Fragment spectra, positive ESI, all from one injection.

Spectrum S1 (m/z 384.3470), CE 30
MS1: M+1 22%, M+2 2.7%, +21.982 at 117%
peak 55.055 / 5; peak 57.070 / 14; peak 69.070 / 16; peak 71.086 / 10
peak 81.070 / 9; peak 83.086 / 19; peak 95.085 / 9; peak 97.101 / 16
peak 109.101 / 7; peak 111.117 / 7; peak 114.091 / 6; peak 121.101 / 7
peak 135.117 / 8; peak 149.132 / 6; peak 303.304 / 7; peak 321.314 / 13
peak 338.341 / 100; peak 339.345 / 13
Likely formula C23H45NO3 ([M+H]+, ion C23H46NO3+). Estimated probability 0.97. RT 15.2 min.

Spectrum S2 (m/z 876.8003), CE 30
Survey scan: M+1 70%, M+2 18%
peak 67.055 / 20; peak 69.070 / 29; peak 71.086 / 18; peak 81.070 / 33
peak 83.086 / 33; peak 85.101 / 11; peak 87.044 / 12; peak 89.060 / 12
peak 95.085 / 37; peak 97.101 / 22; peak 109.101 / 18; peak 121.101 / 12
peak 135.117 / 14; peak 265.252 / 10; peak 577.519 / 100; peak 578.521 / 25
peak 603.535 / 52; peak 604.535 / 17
Peaks explained: 603.535 C39H71O4+, 577.519 C37H69O4+, 95.085 C7H11+, 83.086 C6H11+, 81.070 C6H9+, 69.070 C5H9+. Lipid: TG 52:2 (C55H102O6, [M+NH4]+). RT 15.3 min.

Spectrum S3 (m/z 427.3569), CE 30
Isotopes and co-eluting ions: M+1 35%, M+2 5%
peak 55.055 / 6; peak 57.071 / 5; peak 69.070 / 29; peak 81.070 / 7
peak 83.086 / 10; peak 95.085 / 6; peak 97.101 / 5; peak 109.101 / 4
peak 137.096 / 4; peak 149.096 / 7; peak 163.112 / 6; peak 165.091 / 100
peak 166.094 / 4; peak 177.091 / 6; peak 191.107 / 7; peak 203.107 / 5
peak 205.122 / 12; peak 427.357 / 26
Composition C29H47O2+; not identified further. Likely class: Prenol lipids. Estimated probability 0.99. RT 15.3 min.

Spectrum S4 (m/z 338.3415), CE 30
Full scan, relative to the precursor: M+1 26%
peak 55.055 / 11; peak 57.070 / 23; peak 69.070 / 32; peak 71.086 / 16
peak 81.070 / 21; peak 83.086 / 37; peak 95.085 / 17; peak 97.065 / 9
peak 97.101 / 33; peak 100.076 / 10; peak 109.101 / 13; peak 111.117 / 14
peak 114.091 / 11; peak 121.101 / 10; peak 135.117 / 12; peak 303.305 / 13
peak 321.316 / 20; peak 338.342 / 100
Composition C22H44NO+; not identified further. Likely class: Fatty Acyls. Estimated probability 1.00. RT 15.3 min.

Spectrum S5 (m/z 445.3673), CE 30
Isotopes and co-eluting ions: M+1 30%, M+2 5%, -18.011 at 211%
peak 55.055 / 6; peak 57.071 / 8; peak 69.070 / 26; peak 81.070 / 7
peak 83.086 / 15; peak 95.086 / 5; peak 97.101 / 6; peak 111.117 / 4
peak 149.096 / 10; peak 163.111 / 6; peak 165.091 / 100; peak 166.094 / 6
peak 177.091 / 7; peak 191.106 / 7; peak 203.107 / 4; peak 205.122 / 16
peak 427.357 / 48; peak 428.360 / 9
Composition C29H49O3+; not identified further. Likely class: Prenol lipids. Estimated probability 1.00. RT 15.3 min.

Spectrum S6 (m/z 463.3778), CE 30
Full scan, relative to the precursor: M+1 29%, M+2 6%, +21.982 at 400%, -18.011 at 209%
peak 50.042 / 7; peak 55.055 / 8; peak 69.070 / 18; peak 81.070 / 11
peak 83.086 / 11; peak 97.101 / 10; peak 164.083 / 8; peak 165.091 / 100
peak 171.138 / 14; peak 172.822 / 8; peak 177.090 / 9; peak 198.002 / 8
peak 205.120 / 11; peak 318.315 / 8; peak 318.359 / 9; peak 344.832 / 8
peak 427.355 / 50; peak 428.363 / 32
Likely formula C29H50O4 ([M+H]+, ion C29H51O4+). Likely class: Prenol lipids. Estimated probability 0.93. RT 15.3 min.
Chance of each structure for C29H50O4 [M+H]+: Cc1c(C)c2c(c(C)c1O)CCC(C)(CCCC(C)CCCC(C)(O)CCCC(C)(C)O)O2, p=0.45; Cc1c(C)c2c(c(C)c1O)CCC(C)(CCCC(C)CC(O)CC(C)CCCC(C)(C)O)O2, p=0.07; CC1=C(C)C(=O)C(CCC(C)(O)CCCC(C)CCCC(C)CCCC(C)CO)=C(C)C1=O, p=0.04; something else, p=0.44

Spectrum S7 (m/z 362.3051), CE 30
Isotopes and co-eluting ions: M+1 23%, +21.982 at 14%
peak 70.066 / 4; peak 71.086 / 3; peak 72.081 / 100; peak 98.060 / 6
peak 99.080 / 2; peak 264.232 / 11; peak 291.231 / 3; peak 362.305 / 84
Composition C23H40NO2+; not identified further. Likely class: Pyrrolidines. Estimated probability 0.99. RT 15.3 min.

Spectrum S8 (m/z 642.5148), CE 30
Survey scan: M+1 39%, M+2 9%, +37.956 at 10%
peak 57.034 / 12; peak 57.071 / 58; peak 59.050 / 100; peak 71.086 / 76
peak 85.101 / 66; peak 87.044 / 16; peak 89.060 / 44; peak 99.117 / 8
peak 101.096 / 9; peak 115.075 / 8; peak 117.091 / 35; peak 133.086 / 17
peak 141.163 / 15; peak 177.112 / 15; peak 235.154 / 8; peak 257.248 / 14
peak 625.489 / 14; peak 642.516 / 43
Peaks explained: 71.086 C5H11+, 59.050 C3H7O+. Likely formula C33H68O10 ([M+NH4]+, ion C33H72NO10+). Likely class: Organooxygen compounds. Estimated probability 0.98. RT 15.3 min.
Chance of each structure for C33H68O10 [M+NH4]+: CCCCCCCCCCOCC(C)OCC(C)OCC(C)OCC(C)OCC(C)OCCOCCOCCOCCO (in silico), p=0.21; something else, p=0.79

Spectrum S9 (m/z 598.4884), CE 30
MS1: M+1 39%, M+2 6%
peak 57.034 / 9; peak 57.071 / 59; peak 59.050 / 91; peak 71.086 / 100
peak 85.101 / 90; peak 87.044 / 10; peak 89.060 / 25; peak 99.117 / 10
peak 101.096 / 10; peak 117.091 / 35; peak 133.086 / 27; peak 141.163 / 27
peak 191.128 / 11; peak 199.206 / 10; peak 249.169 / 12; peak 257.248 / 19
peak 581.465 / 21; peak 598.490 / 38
Likely formula C31H64O9 ([M+NH4]+, ion C31H68NO9+). Likely class: Organooxygen compounds. Estimated probability 0.91. RT 15.3 min.
Chance of each structure for C31H64O9 [M+NH4]+: CCCCCCCCCCOCC(C)OCC(C)OCC(C)OCC(C)OCC(C)OCCOCCOCCO (in silico), p=0.13; something else, p=0.87

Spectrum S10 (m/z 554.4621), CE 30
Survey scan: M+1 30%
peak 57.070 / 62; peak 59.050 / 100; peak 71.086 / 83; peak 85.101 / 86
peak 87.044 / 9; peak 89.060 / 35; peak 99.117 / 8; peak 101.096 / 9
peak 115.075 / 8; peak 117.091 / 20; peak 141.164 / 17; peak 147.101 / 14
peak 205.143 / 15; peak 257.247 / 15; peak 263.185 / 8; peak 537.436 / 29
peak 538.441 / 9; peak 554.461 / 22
Peaks explained: 85.101 C6H13+, 71.086 C5H11+, 59.050 C3H7O+. Likely formula C29H60O8 ([M+NH4]+, ion C29H64NO8+). Likely class: Organooxygen compounds. Estimated probability 0.97. RT 15.4 min.
Chance of each structure for C29H60O8 [M+NH4]+: CCCCCCCCCCOCC(C)OCC(C)OCC(C)OCC(C)OCC(C)OCCOCCO (in silico), p=0.22; something else, p=0.78

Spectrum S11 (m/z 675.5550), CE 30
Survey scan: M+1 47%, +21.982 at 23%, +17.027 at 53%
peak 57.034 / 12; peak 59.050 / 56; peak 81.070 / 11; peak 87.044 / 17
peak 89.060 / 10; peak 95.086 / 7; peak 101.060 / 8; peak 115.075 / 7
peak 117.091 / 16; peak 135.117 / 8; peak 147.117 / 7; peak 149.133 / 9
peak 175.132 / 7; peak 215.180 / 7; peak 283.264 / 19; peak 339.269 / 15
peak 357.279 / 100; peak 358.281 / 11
Fragments: 357.279 C24H37O2+, 339.269 C24H35O+, 283.264 C18H35O2+, 117.091 C6H13O2+, 87.044 C4H7O2+, 59.050 C3H7O+. Ion formula probably C42H75O6+. Estimated probability 0.55. RT 15.4 min.

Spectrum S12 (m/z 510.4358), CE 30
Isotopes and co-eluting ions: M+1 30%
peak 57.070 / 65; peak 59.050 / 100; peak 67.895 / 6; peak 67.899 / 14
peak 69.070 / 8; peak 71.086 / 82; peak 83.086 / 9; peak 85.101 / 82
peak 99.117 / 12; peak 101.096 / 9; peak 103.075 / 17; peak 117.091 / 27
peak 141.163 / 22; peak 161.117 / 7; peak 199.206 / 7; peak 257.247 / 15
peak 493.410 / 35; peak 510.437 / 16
Fragment formulas: 85.101 C6H13+, 71.086 C5H11+, 59.050 C3H7O+. Likely formula C27H56O7 ([M+NH4]+, ion C27H60NO7+). Likely class: Organooxygen compounds. Estimated probability 0.98. RT 15.5 min.

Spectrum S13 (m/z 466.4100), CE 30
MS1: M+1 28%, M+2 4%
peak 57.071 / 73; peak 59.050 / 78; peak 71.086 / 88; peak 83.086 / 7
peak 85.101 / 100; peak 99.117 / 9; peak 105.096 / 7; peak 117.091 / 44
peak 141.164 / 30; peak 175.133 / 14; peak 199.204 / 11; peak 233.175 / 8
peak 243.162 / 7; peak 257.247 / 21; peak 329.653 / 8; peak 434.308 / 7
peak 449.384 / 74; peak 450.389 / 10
Likely formula C25H52O6 ([M+NH4]+, ion C25H56NO6+). Estimated probability 0.97. RT 15.6 min.
Chance of each structure for C25H52O6 [M+NH4]+: CCCCCCCCCCOC(C)COC(C)COC(C)COC(C)COC(C)CO, p=0.17; CCCCCCCCCCOCC(C)OCC(C)OCC(C)OCC(C)OCC(C)O (in silico), p=0.16; something else, p=0.67

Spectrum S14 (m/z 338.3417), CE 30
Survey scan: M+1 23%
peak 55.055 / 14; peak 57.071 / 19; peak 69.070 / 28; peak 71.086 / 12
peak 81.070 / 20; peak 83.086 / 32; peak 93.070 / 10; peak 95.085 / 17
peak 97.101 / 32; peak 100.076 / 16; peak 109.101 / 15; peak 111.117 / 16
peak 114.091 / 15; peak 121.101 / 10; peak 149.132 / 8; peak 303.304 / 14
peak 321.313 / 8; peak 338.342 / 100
[M+H]+ of C22H43NO. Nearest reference: FA 22:1 amide; the fit is partial. Compound class: fatty acid amide. RT 16.6 min.

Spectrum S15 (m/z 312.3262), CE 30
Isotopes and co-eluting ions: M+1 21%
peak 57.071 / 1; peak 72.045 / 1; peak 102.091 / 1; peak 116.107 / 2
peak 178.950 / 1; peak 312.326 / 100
Composition C20H42NO+; not identified further. Estimated probability 0.97. RT 16.9 min.
Chance of each structure for C20H41NO [M+H]+: N,N-dimethyloctadecanamide, CCCCCCCCCCCCCCCCCC(=O)N(C)C, p=0.47; Icosanamide, CCCCCCCCCCCCCCCCCCCC(N)=O, p=0.08; something else, p=0.45

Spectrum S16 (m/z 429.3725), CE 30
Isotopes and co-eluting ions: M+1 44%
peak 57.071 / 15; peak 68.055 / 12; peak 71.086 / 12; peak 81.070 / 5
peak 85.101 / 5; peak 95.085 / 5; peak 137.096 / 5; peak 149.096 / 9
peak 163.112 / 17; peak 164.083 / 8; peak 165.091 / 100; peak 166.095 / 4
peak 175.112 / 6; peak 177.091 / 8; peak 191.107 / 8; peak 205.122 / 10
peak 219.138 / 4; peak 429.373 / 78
Assigned ions: 205.122 C13H17O2+, 165.091 C10H13O2+, 163.112 C11H15O+, 149.096 C10H13O+, 71.086 C5H11+, 57.071 C4H9+. Composition C29H49O2+; not identified further. Likely class: Prenol lipids. Estimated probability 0.99. RT 17.1 min.
Chance of each structure: Cc1c(C)c2c(c(C)c1O)C=CC(C)(CCCC(C)CCCC(C)CCCC(C)C)O2 as [M+H]+, p=0.12; Tocopherylquinone, CC1=C(C)C(=O)C(CCC(C)(O)CCCC(C)CCCC(C)CCCC(C)C)=C(C)C1=O as [M+H-H2O]+, p=0.09; Cc1c(C)c2c(c(C)c1O)CCC(C)(CCCC(C)CCCC(C)CCCC(C)(C)O)O2 as [M+H-H2O]+, p=0.04; 13-hydroxy-alpha-tocopherol, Cc1c(C)c2c(c(C)c1O)CCC(C)(CCCC(C)CCCC(C)CCCC(C)CO)O2 as [M+H-H2O]+, p=0.03; something else, p=0.72

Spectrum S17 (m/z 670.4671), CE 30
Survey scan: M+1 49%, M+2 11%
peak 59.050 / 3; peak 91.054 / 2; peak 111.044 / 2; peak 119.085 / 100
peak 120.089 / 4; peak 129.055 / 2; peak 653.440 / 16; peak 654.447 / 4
Ion formula probably C40H64NO7+. Estimated probability 0.77. RT 17.2 min.

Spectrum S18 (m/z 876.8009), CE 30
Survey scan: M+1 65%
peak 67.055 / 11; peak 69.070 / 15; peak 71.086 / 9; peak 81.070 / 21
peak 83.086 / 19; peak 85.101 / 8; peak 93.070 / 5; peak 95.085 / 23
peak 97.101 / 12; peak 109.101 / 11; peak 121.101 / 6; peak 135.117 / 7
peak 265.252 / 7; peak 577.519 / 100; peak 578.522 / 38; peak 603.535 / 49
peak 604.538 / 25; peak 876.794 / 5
Fragment formulas: 603.535 C39H71O4+, 577.519 C37H69O4+, 95.085 C7H11+, 83.086 C6H11+, 81.070 C6H9+, 69.070 C5H9+. triacylglycerol; TG 52:2; C55H102O6; [M+NH4]+. RT 17.4 min.

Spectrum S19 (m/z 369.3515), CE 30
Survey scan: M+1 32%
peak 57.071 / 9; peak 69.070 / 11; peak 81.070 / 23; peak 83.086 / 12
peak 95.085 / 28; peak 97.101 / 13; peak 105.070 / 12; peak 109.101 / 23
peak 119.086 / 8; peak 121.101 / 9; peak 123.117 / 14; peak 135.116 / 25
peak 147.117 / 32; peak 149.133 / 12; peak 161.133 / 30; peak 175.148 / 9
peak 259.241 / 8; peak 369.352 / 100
Fragments: 161.133 C12H17+, 147.117 C11H15+, 95.085 C7H11+. Composition C27H45+; not identified further. Likely class: Steroids and steroid derivatives. Estimated probability 1.00. RT 17.5 min.

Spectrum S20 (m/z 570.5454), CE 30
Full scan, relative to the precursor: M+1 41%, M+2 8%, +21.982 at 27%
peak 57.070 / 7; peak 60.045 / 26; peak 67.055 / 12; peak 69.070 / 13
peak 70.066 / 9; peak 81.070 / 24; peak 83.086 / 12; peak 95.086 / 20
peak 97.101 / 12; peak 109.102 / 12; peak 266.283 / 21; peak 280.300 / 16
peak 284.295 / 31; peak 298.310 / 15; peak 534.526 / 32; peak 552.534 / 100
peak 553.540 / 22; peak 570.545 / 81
Likely formula C35H71NO4 ([M+H]+, ion C35H72NO4+). Estimated probability 0.94. RT 17.5 min.

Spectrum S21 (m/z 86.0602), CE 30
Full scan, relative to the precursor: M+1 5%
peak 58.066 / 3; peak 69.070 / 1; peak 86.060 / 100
Composition C4H8NO+; not identified further. Estimated probability 1.00. RT 18.0 min.
Chance of each structure for C4H8NO [M]+: 1,1-dimethylaziridin-1-ium-2-one, C[N+]1(C)CC1=O, p=0.10; something else, p=0.90

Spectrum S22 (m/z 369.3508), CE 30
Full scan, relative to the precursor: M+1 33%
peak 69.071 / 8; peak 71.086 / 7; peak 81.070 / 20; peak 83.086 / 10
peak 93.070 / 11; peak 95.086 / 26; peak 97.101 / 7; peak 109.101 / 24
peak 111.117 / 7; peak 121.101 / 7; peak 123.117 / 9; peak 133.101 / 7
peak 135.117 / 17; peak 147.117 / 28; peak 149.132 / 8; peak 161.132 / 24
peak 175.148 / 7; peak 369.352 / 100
Composition C27H45+; not identified further. Likely class: Steroids and steroid derivatives. Estimated probability 1.00. RT 18.2 min.

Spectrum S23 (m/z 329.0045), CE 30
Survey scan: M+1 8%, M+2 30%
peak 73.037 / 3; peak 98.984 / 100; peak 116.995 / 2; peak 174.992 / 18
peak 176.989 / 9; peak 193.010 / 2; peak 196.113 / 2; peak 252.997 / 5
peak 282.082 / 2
Likely formula C10H14N2O4S2 ([M+K]+, ion C10H14KN2O4S2+). Likely class: Benzene and substituted derivatives. Estimated probability 1.00. RT 18.5 min.

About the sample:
Acquired on: Thermo Scientific Q Exactive Plus
